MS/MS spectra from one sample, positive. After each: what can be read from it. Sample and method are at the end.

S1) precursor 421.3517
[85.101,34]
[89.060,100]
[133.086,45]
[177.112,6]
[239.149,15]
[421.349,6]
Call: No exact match. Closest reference: Laureth-5, CCCCCCCCCCCCOCCOCCOCCOCCOCCO ([M+H]+ 407.3367), shifted by +14.0157 (+CH2). Ion C23H49O6+, neutral C23H48O6. The scaffold is a hypothesis. Eluted at 397 s.

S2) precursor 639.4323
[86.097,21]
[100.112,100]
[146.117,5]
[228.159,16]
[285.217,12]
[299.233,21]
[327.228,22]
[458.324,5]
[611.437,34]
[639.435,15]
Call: Ion C33H59N4O8+, likely [M+H]+ of C33H58N4O8; structure open. Likely class: Peptidomimetics. Eluted at 416 s.
Possible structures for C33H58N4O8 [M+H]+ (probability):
  Sporidesmolide-I, CC(C)CC1N=C(O)C(C(C)C)N=C(O)C(C(C)C)OC(=O)C(CC(C)C)N(C)C(=O)C(C(C)C)N=C(O)C(C(C)C)OC1=O 0.30
  CC(C)CC1NC(=O)C(C(C)C)NC(=O)CC(C)COC(=O)C(CC(C)C)N(C)C(=O)C(C(C)C)NC(=O)C(C(C)C)OC1=O 0.15
  something else 0.55

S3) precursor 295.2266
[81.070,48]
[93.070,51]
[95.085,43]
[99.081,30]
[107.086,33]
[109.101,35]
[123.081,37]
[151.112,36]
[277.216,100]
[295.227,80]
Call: Ion C18H31O3+, likely [M+H]+ of C18H30O3; structure open. Eluted at 376 s.

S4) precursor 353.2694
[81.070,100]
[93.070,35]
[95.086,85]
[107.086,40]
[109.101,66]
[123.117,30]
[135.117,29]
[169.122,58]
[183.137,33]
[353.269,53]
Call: The ion is C21H37O4+. Eluted at 355 s.

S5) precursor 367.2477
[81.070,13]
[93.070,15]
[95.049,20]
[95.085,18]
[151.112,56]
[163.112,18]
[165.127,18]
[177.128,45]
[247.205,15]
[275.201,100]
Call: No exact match. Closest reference: FA 18:2;O3 ([M+H-H2O]+ 311.2217), shifted by +56.0262 (+C3H4O). That gives C21H35O5+. The link is tentative. Eluted at 379 s.

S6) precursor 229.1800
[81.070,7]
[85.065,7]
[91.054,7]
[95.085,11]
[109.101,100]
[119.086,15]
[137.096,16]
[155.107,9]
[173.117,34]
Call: The ion is C13H25O3+. Likely class: Fatty Acyls. Eluted at 372 s.

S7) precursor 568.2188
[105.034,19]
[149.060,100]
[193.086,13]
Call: Ion C30H34NO10+, likely [M+NH4]+ of C30H30O10; structure open. Eluted at 361 s.
Possible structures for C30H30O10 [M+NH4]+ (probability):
  O=C(OCCOCCOC(=O)c1ccccc1C(=O)OCCOCCOC(=O)c1ccccc1)c1ccccc1 (in silico) 0.19
  something else 0.81

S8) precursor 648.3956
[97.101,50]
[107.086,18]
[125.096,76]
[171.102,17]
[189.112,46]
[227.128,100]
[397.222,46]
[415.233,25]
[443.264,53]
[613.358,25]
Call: Ion C32H58NO12+, likely [M+NH4]+ of C32H54O12; structure open. Eluted at 359 s.

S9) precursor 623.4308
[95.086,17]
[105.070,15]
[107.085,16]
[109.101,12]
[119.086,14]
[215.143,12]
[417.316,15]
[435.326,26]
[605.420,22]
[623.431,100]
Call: The ion is C39H59O6+. Eluted at 402 s.

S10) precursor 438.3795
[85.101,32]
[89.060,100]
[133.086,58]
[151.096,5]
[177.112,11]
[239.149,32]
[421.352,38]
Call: Ion C23H52NO6+, likely [M+NH4]+ of C23H48O6; structure open. Likely class: Organooxygen compounds. Eluted at 396 s.
Possible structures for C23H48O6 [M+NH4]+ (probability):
  2-[2-[2-[2-(2-tridecoxyethoxy)ethoxy]ethoxy]ethoxy]ethanol, CCCCCCCCCCCCCOCCOCCOCCOCCOCCO 0.30
  something else 0.70

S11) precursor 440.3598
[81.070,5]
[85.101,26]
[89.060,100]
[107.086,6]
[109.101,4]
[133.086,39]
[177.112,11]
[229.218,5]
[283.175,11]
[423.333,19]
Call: Ion C22H50NO7+, likely [M+NH4]+ of C22H46O7; structure open. Likely class: Organooxygen compounds. Eluted at 353 s.
Possible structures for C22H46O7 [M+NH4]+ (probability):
  CCCCCCCCCCOCCOCCOCCOCCOCCOCCO 0.45
  CC(C)CCCCCCCOCCOCCOCCOCCOCCOCCO 0.06
  something else 0.49

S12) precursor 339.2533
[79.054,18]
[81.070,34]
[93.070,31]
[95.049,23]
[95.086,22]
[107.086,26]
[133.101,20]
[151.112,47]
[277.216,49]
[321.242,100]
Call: Level 3: related to FA 18:3;O, with +C2H4O (+44.0262 Da). Formula C20H34O4, [M+H]+. The scaffold is a hypothesis. Eluted at 369 s.

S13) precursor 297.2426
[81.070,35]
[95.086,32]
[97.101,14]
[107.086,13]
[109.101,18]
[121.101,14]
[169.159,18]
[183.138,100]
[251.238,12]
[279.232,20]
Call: The ion is C18H33O3+. Eluted at 382 s.

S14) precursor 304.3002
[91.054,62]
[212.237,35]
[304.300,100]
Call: The ion is C21H38N+. Likely class: Benzene and substituted derivatives. Eluted at 353 s.

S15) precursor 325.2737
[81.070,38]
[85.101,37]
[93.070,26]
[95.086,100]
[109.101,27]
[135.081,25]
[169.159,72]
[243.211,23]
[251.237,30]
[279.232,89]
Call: Ion C20H37O3+, likely [M+H]+ of C20H36O3; structure open. Eluted at 405 s.

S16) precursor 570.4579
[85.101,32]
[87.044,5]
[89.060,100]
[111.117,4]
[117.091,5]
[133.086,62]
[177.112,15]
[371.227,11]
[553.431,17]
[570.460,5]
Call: Level 3: related to the [M+NH4]+ ion of Polidocanol, CCCCCCCCCCCCOCCOCCOCCOCCOCCOCCOCCOCCOCCO, with -CH2O (-30.0106 Da). Likely C29H60O9, observed as [M+NH4]+. Treat the relationship as a lead only. Eluted at 390 s.

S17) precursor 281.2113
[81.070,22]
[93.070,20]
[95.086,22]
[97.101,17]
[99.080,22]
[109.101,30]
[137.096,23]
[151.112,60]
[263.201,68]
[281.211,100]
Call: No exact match. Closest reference: FA 18:2;O3 ([M+H-2H2O]+ 293.2111), shifted by -12.0000 (-C). Ion formula C17H29O3+. The scaffold is a hypothesis. Eluted at 386 s.

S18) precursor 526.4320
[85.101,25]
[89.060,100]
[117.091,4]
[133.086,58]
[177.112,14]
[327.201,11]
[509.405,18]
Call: Ion C27H60NO8+, likely [M+NH4]+ of C27H56O8; structure open. Likely class: Organooxygen compounds. Eluted at 396 s.
Possible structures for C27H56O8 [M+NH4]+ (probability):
  CCCCCCCCCCCCCOCCOCCOCCOCCOCCOCCOCCO 0.19
  CCCCCCCCCCCC(C)OCCOCCOCCOCCOCCOCCOCCO (in silico) 0.10
  something else 0.71

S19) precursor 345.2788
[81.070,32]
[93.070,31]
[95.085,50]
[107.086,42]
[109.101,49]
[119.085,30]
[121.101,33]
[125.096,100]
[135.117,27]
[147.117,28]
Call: The ion is C23H37O2+. Eluted at 378 s.
Possible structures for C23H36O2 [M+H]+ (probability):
  2,6,10,14-tetramethyl-18-oxononadeca-2,6,10,14-tetraenal, CC(=O)CCC=C(C)CCC=C(C)CCC=C(C)CCC=C(C)C=O 0.13
  something else 0.87

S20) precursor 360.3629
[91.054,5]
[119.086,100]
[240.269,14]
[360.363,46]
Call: The ion is C25H46N+. Likely class: Benzene and substituted derivatives. Eluted at 424 s.

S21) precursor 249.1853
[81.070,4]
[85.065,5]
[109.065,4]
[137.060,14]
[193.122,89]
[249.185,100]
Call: Ion C16H25O2+, likely [M+H]+ of C16H24O2; structure open. Eluted at 355 s.
Possible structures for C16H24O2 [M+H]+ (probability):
  3',5'-Bis(tert-butyl)-4'-hydroxyacetophenone, CC(=O)c1cc(C(C)(C)C)c(O)c(C(C)(C)C)c1 0.37
  something else 0.63

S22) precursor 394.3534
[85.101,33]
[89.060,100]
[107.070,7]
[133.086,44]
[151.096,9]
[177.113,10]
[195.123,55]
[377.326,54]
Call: Ion C21H48NO5+, likely [M+NH4]+ of C21H44O5; structure open. Likely class: Organooxygen compounds. Eluted at 398 s.
Possible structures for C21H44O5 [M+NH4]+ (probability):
  2-[2-[2-(2-tridecoxyethoxy)ethoxy]ethoxy]ethanol, CCCCCCCCCCCCCOCCOCCOCCOCCO 0.39
  2-[2-[2-[2-(11-methyldodecoxy)ethoxy]ethoxy]ethoxy]ethanol, CC(C)CCCCCCCCCCOCCOCCOCCOCCO 0.11
  CCCCCCCCCC(C)CCOCCOCCOCCOCCO (in silico) 0.03
  something else 0.47

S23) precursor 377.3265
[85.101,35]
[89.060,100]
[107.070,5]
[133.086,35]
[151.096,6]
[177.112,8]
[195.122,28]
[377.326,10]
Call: Ion C21H45O5+, likely [M+H]+ of C21H44O5; structure open. Likely class: Organooxygen compounds. Eluted at 399 s.
Possible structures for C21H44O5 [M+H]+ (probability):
  2-[2-[2-(2-tridecoxyethoxy)ethoxy]ethoxy]ethanol, CCCCCCCCCCCCCOCCOCCOCCOCCO 0.43
  2-[2-[2-[2-(11-methyldodecoxy)ethoxy]ethoxy]ethoxy]ethanol, CC(C)CCCCCCCCCCOCCOCCOCCOCCO 0.05
  something else 0.52

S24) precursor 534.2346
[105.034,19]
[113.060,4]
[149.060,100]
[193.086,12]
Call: Ion C27H36NO10+, likely [M+NH4]+ of C27H32O10; structure open. Likely class: Benzene and substituted derivatives. Eluted at 348 s.
Possible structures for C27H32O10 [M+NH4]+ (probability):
  O=C(CCCC(=O)OCCOCCOC(=O)c1ccccc1)OCCOCCOC(=O)c1ccccc1 (in silico) 0.20
  something else 0.80

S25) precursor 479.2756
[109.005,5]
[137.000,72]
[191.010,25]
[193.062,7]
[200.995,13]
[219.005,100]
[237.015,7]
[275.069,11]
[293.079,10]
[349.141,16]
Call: Unknown. Eluted at 401 s.

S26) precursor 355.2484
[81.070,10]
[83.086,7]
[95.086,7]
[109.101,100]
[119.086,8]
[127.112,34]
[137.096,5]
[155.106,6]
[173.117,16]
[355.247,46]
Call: The ion is C20H35O5+. Eluted at 418 s.

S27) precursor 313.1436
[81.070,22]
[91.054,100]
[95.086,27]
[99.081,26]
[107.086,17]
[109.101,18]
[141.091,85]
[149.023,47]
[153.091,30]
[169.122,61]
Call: The ion is C19H21O4+. Likely class: Benzene and substituted derivatives. May be an in-source fragment. Eluted at 374 s.

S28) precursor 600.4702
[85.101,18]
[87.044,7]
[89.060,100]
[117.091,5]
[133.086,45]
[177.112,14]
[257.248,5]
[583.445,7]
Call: Ion C30H66NO10+, likely [M+NH4]+ of C30H62O10; structure open. Likely class: Organooxygen compounds. Eluted at 393 s.
Possible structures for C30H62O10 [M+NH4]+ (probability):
  CCCCCCCCCCOCC(C)OCC(C)OCCOCCOCCOCCOCCOCCOCCO 0.51
  Polidocanol, CCCCCCCCCCCCOCCOCCOCCOCCOCCOCCOCCOCCOCCO 0.03
  something else 0.46

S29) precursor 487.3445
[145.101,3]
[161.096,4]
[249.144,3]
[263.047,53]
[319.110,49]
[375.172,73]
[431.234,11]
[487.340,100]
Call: Unassigned. Eluted at 413 s.

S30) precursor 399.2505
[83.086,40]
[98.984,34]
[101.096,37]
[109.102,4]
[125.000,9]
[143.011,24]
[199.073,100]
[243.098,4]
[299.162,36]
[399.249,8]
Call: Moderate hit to Tri(butoxyethyl)phosphate, CCCCOCCOP(=O)(OCCOCCCC)OCCOCCCC; C18H39O7P as [M+H]+. The formula is firmer than the structure. Compound class: Organic acids and derivatives / Organic phosphoric acids and derivatives. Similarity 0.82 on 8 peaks. Eluted at 367 s.

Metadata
Organism listed for the study: Homo sapiens
Acquired on: Q Exactive
Study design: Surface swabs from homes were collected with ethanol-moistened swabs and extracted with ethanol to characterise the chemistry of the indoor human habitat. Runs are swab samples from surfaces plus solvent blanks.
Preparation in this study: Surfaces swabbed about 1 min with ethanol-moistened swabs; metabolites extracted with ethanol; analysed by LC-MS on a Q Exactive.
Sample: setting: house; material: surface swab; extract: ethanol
Project: Homechem LCMS data
